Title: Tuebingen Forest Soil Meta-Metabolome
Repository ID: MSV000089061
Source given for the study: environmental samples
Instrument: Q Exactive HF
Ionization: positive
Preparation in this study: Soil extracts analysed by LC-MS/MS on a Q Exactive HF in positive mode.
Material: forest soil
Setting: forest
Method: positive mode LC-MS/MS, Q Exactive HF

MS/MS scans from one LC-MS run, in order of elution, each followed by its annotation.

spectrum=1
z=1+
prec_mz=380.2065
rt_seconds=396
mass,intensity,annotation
318.177,20,
317.174,86,C19H25O4+ (CH5NO2 lost)
299.163,17,
272.172,8,
271.169,40,C18H23O2+ (C2H7NO4 lost)
258.157,7,
257.153,43,C17H21O2+ (C3H9NO4 lost)
257.118,8,
229.122,11,C15H17O2+ (C5H13NO4 lost)
215.106,17,C14H15O2+ (C6H15NO4 lost)
203.106,28,C13H15O2+ (C7H15NO4 lost)
191.179,8,C14H23+ (C6H7NO6 lost)
179.107,20,C11H15O2+
165.091,15,C10H13O2+
121.101,11,
119.086,21,C9H11+
109.101,7,C8H13+
107.086,10,C8H11+
95.086,9,C7H11+
74.097,100,
69.071,10,C5H9+
57.071,9,C4H9+
Annotation: Composition C20H30NO6+; not identified further. Estimated probability 1.00.

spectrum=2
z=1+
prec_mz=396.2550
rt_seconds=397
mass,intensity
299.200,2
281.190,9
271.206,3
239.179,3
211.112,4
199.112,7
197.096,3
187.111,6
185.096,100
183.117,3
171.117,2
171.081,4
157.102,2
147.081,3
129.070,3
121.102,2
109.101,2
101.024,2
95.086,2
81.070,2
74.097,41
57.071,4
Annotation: No annotation.

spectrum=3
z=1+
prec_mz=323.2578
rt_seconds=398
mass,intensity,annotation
167.143,26,C11H19O+ (C9H16O2 lost)
151.112,100,C10H15O+ (C10H20O2 lost)
149.132,70,C11H17+ (C9H18O3 lost)
147.116,20,
139.111,20,C9H15O+ (C11H20O2 lost)
135.117,26,
133.101,38,
123.117,38,
121.101,42,
119.086,23,C9H11+
109.101,73,C8H13+
109.065,22,C7H9O+
107.086,57,C8H11+
105.070,22,C8H9+
95.086,50,C7H11+
93.070,40,C7H9+
83.086,20,C6H11+
81.070,66,C6H9+
74.097,72,
69.071,55,C5H9+
69.034,24,C4H5O+
59.050,22,C3H7O+
Annotation: Composition C20H35O3+; not identified further. Estimated probability 0.99.

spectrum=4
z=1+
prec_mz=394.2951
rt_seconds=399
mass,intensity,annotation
377.169,3,
356.192,2,
355.188,9,
333.206,3,
289.216,2,
288.204,2,
287.200,7,
243.211,2,
187.111,5,C13H15O+
167.107,9,C10H15O2+
147.081,3,
107.086,4,C8H11+
75.100,4,
74.097,100,C4H12N+
62.982,28,
57.071,8,C4H9+
Annotation: Composition C23H40NO4+; not identified further. Estimated probability 0.94.

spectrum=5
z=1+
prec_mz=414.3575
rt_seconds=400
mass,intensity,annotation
355.263,7,
315.231,4,
305.248,9,
279.058,3,
197.132,3,
151.112,9,C10H15O+
149.133,4,
145.101,4,
133.101,4,
123.117,5,
121.101,5,
109.102,9,C8H13+
107.086,6,C8H11+
105.070,3,
95.086,5,C7H11+
93.070,3,
81.070,5,C6H9+
75.100,6,
74.097,100,C4H12N+
69.070,4,
60.045,5,C2H6NO+
57.071,12,C4H9+
Annotation: Composition C24H48NO4+; not identified further. Estimated probability 0.90.

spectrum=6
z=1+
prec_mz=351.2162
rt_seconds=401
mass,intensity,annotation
305.210,6,
289.216,9,C19H29O2+ (CH2O3 lost)
288.204,21,
287.200,65,C19H27O2+ (CH2O2 + H2O lost)
271.205,11,C19H27O+ (CH4O4 lost)
244.215,6,
243.211,29,C18H27+ (C2H4O5 lost)
241.195,10,C18H25+ (C2H6O5 lost)
168.110,14,
167.107,100,C10H15O2+ (C10H16O3 lost)
159.117,8,
149.096,17,C10H13O+
147.117,6,
139.112,12,C9H15O+
135.117,16,
133.101,6,
121.101,13,
109.102,9,C8H13+
107.086,66,C8H11+
95.086,7,C7H11+
93.070,6,C7H9+
74.097,53,
Annotation: Ion C20H31O5+, likely [M+H]+ of C20H30O5; structure open. Estimated probability 0.93.

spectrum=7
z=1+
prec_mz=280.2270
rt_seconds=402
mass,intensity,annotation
241.122,13,
221.190,18,C15H25O+ (C2H5NO lost)
218.035,23,
204.183,19,
203.179,100,C15H23+ (C2H7NO2 lost)
163.148,21,C12H19+ (C5H11NO2 lost)
161.132,17,
147.117,43,
135.116,13,
133.101,24,
123.117,12,
121.101,20,
119.086,22,C9H11+ (C8H19NO2 lost)
109.101,31,C8H13+ (C9H17NO2 lost)
107.086,44,C8H11+ (C9H19NO2 lost)
105.070,22,C8H9+ (C9H21NO2 lost)
95.086,54,C7H11+ (C10H19NO2 lost)
93.070,18,C7H9+ (C10H21NO2 lost)
83.086,14,C6H11+ (C11H19NO2 lost)
81.070,38,C6H9+ (C11H21NO2 lost)
69.070,16,C5H9+
60.045,89,C2H6NO+
Annotation: Composition C17H30NO2+; not identified further. Estimated probability 0.99.

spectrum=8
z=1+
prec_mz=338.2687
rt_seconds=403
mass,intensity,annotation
338.269,20,precursor
306.279,30,
297.262,23,
296.258,100,C18H34NO2+ (C2H2O lost)
278.248,38,C18H32NO+ (C2H4O2 lost)
261.221,18,C18H29O+ (C2H7NO2 lost)
257.190,25,C18H25O+ (C2H11NO2 lost)
161.132,15,C12H17+ (C8H19NO3 lost)
151.112,13,C10H15O+ (C10H21NO2 lost)
149.132,24,C11H17+ (C9H19NO3 lost)
145.101,18,
123.117,15,
121.101,14,
109.102,27,C8H13+
107.086,13,C8H11+
100.113,24,C6H14N+
95.086,43,C7H11+
93.070,14,C7H9+
81.070,51,C6H9+
74.097,27,C4H12N+
69.071,16,C5H9+
67.055,34,C5H7+
Annotation: Ion C20H36NO3+, likely [M+H]+ of C20H35NO3; structure open. Estimated probability 0.84.

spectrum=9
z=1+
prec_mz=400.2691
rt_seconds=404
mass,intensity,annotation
351.217,22,C20H31O5+ (CH7NO lost)
334.210,30,
333.205,95,
315.195,25,
306.214,21,
305.210,89,
297.185,16,C20H25O2+ (CH13NO4 lost)
288.203,16,
287.200,59,C19H27O2+ (C2H11NO4 lost)
269.189,38,
189.127,49,C13H17O+
179.143,30,C12H19O+
171.117,17,C13H15+
163.148,36,C12H19+
161.132,37,C12H17+
147.117,22,
143.071,17,C7H11O3+
125.060,100,C7H9O2+
107.086,18,C8H11+
97.065,19,C6H9O+
74.097,96,
69.071,16,C5H9+
Annotation: Composition C21H38NO6+; not identified further. Estimated probability 0.99.

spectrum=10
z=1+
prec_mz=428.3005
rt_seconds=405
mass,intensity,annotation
338.271,6,
334.208,4,
333.206,17,C20H29O4+ (C3H13NO2 lost)
320.257,3,
306.213,4,
305.211,12,
296.258,14,C18H34NO2+ (C5H8O4 lost)
287.201,7,
278.247,5,
269.189,6,
261.220,4,
189.127,6,C13H17O+
163.148,4,C12H19+
161.132,4,C12H17+
125.060,9,C7H9O2+
107.085,4,C8H11+
95.086,5,C7H11+
81.070,4,C6H9+
80.948,4,
75.100,5,
74.097,100,
57.071,10,C4H9+
Annotation: Composition C23H42NO6+; not identified further. Estimated probability 0.96.

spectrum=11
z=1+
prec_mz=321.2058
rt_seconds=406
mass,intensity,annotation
305.211,25,
287.200,29,
277.216,13,C18H29O2+ (CO2 lost)
259.205,42,C18H27O+ (CH2O3 lost)
241.195,42,C18H25+ (CH4O4 lost)
217.195,9,C16H25+ (C3H4O4 lost)
199.148,12,C15H19+ (C4H10O4 lost)
185.132,12,C14H17+ (C5H12O4 lost)
173.132,14,
168.110,10,
167.107,76,C10H15O2+ (C9H14O2 lost)
149.132,11,C11H17+ (C8H12O4 lost)
149.096,20,C10H13O+ (C9H16O3 lost)
133.101,17,
123.117,19,
121.101,33,
109.101,39,C8H13+
108.089,10,
107.086,100,C8H11+
95.086,15,C7H11+
93.070,12,C7H9+
81.070,10,C6H9+
Annotation: Ion C19H29O4+, likely [M+H]+ of C19H28O4; structure open. Estimated probability 0.84.

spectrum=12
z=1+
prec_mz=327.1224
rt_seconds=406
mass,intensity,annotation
327.122,100,precursor
313.102,12,
312.099,56,C18H16O5+•
311.091,4,C18H15O5+ (CH4 lost)
298.079,13,
297.075,63,C17H13O5+ (C2H6 lost)
295.092,3,
294.088,14,C18H14O4+•
283.169,3,
283.096,3,C17H15O4+ (C2H4O lost)
282.088,3,
269.190,6,
269.153,4,
251.180,3,
213.128,2,
187.111,3,C13H15O+ (C6H4O4 lost)
147.080,3,C10H11O+ (C9H8O4 lost)
145.101,3,
107.086,3,C8H11+
95.086,3,
81.070,3,C6H9+
74.097,7,
Annotation: Ion C19H19O5+, likely [M+H]+ of C19H18O5; structure open. Estimated probability 0.99.

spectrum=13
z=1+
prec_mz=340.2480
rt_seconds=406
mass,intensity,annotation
306.215,25,
305.211,100,C19H29O3+ (H2O + NH3 lost)
288.204,13,
287.200,56,C19H27O2+ (2 H2O + NH3 lost)
283.169,22,
277.216,37,C18H29O2+ (CH5NO2 lost)
260.209,15,
259.206,78,C18H27O+ (CH7NO3 lost)
242.198,12,
241.195,56,C18H25+ (CH9NO4 lost)
225.127,16,
217.195,13,C16H25+ (C3H9NO4 lost)
199.148,13,
185.132,12,C14H17+ (C5H17NO4 lost)
173.133,14,
133.101,19,
123.117,19,
121.101,14,
109.101,43,C8H13+
107.086,13,C8H11+
95.086,16,C7H11+
74.097,19,
Annotation: Ion C19H34NO4+, likely [M+NH4]+ of C19H30O4; structure open. Estimated probability 0.97.

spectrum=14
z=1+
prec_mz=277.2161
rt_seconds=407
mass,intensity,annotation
277.216,15,precursor
259.206,31,C18H27O+ (H2O lost)
241.195,25,C18H25+ (2 H2O lost)
217.195,17,C16H25+ (C2H4O2 lost)
173.132,33,
163.148,14,C12H19+ (C6H10O2 lost)
161.132,16,C12H17+ (C6H12O2 lost)
149.132,20,C11H17+ (C7H12O2 lost)
145.101,15,
135.117,23,
133.101,16,
123.117,46,
121.101,26,
119.086,15,C9H11+ (C9H18O2 lost)
109.101,100,C8H13+ (C10H16O2 lost)
107.086,43,C8H11+ (C10H18O2 lost)
105.070,14,C8H9+ (C10H20O2 lost)
95.086,42,C7H11+ (C11H18O2 lost)
93.070,30,C7H9+ (C11H20O2 lost)
81.070,48,C6H9+ (C12H20O2 lost)
69.070,16,C5H9+
67.055,19,C5H7+
Annotation: Composition C18H29O2+; not identified further. Estimated probability 1.00. Co-elutes with 13, which gives this ion as a fragment: possibly formed in the source.

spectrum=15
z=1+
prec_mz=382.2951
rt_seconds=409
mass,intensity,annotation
349.201,8,
331.189,11,
321.205,9,
303.195,14,
285.185,9,
275.200,4,
257.189,4,
195.117,4,
183.117,3,
181.086,5,C10H13O3+
168.110,4,
167.107,66,C10H15O2+
149.096,8,C10H13O+
133.102,3,
121.101,7,
109.102,4,C8H13+
107.086,22,C8H11+
95.086,5,C7H11+
93.070,3,
75.100,5,
74.097,100,C4H12N+
57.071,10,C4H9+
Annotation: Composition C22H40NO4+; not identified further. Estimated probability 0.92.

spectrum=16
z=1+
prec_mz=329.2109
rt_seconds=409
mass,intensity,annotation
329.209,9,precursor
285.184,10,
270.193,24,
269.190,100,C19H25O+ (C2H4O2 lost)
267.173,7,
228.147,8,
227.143,47,C16H19O+ (C5H10O2 lost)
226.135,5,
213.127,14,C15H17O+ (C6H12O2 lost)
199.112,8,C14H15O+ (C7H14O2 lost)
189.127,10,C13H17O+ (C8H12O2 lost)
187.112,10,C13H15O+ (C8H14O2 lost)
185.096,9,C13H13O+ (C8H16O2 lost)
175.112,13,C12H15O+ (C9H14O2 lost)
171.080,25,C12H11O+ (C9H18O2 lost)
149.096,19,C10H13O+ (C11H16O2 lost)
147.080,5,C10H11O+ (C11H18O2 lost)
109.101,5,C8H13+
107.086,6,C8H11+
95.086,9,C7H11+
81.070,6,C6H9+
69.070,4,C5H9+
Annotation: Composition C21H29O3+; not identified further. Estimated probability 1.00.

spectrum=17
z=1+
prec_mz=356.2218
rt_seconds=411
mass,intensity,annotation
356.225,10,precursor
339.157,17,
315.178,8,
314.175,43,C19H24NO3+ (C3H6 lost)
310.216,15,C21H28NO+ (CH2O2 lost)
298.274,15,
269.172,23,
268.169,100,C18H22NO+ (C4H8O2 lost)
254.153,8,
251.179,22,C19H23+ (C3H7NO3 lost)
212.107,12,C14H14NO+ (C8H16O2 lost)
209.132,10,C16H17+ (C6H13NO3 lost)
188.107,10,C12H14NO+ (C10H16O2 lost)
185.060,21,C12H9O2+ (C10H21NO lost)
162.091,11,C10H12NO+ (C12H18O2 lost)
148.112,9,C10H14N+
148.075,17,C9H10NO+
133.101,9,
107.086,19,C8H11+
106.065,11,C7H8N+
81.070,8,C6H9+
74.097,30,C4H12N+
Annotation: Composition C22H30NO3+; not identified further. Estimated probability 0.99.

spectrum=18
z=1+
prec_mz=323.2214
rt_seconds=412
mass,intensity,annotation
287.201,7,C19H27O2+ (2 H2O lost)
277.216,4,C18H29O2+ (CH2O2 lost)
260.209,13,
259.206,55,C18H27O+ (CH2O2 + H2O lost)
241.195,12,C18H25+ (CH6O4 lost)
237.148,3,
219.138,3,
185.132,6,
174.136,15,
173.132,100,
161.133,7,C12H17+ (C7H14O4 lost)
159.117,5,
157.101,7,C12H13+ (C7H18O4 lost)
145.101,4,
141.091,3,
131.086,5,
121.101,11,
113.096,8,C7H13O+
99.081,4,C6H11O+
95.086,3,
93.070,3,
74.097,20,
Annotation: Ion C19H31O4+, likely [M+H]+ of C19H30O4; structure open. Estimated probability 0.81.

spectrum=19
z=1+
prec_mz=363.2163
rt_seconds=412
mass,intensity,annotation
245.190,71,C17H25O+ (C4H6O4 lost)
227.179,41,C17H23+ (C4H8O5 lost)
187.148,19,C14H19+ (C7H12O5 lost)
163.112,23,C11H15O+
149.096,91,C10H13O+
147.117,19,
145.101,22,
135.117,46,
135.081,100,C9H11O+
133.101,22,
123.081,59,C8H11O+
121.101,35,
111.117,20,C8H15+
109.102,32,C8H13+
109.065,24,C7H9O+
107.086,48,C8H11+
101.024,21,C4H5O3+
95.086,46,C7H11+
93.070,30,C7H9+
81.070,24,C6H9+
74.097,47,
69.071,24,C5H9+
Annotation: Ion C21H31O5+, likely [M+H]+ of C21H30O5; structure open. Estimated probability 0.98.
Structure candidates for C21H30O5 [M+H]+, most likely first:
  18% CC1(COC(=O)CCC(=O)O)CCCC2(C)C3CCC(=O)C=C3CCC12
  6% C=CC1CCC23CCC(=O)C2C(C(C)CC3)C(OC(=O)COC(C)=O)C1
  76% something else

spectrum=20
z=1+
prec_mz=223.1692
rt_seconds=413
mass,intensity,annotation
223.169,74,precursor
205.159,31,C14H21O+ (H2O lost)
178.167,16,
177.164,100,C13H21+ (CH2O2 lost)
169.101,18,
165.127,17,C11H17O+ (C3H6O lost)
155.974,12,
147.117,26,
145.101,13,
137.133,18,C10H17+ (C4H6O2 lost)
135.117,13,
131.086,12,
121.101,54,
109.101,16,C8H13+ (C6H10O2 lost)
107.086,33,C8H11+ (C6H12O2 lost)
105.070,13,C8H9+ (C6H14O2 lost)
95.086,60,C7H11+ (C7H12O2 lost)
93.070,20,C7H9+ (C7H14O2 lost)
83.086,12,C6H11+ (C8H12O2 lost)
81.070,43,C6H9+ (C8H14O2 lost)
71.050,26,C4H7O+ (C10H16O lost)
69.071,36,C5H9+ (C9H14O2 lost)
Annotation: Composition C14H23O2+; not identified further. Estimated probability 1.00.
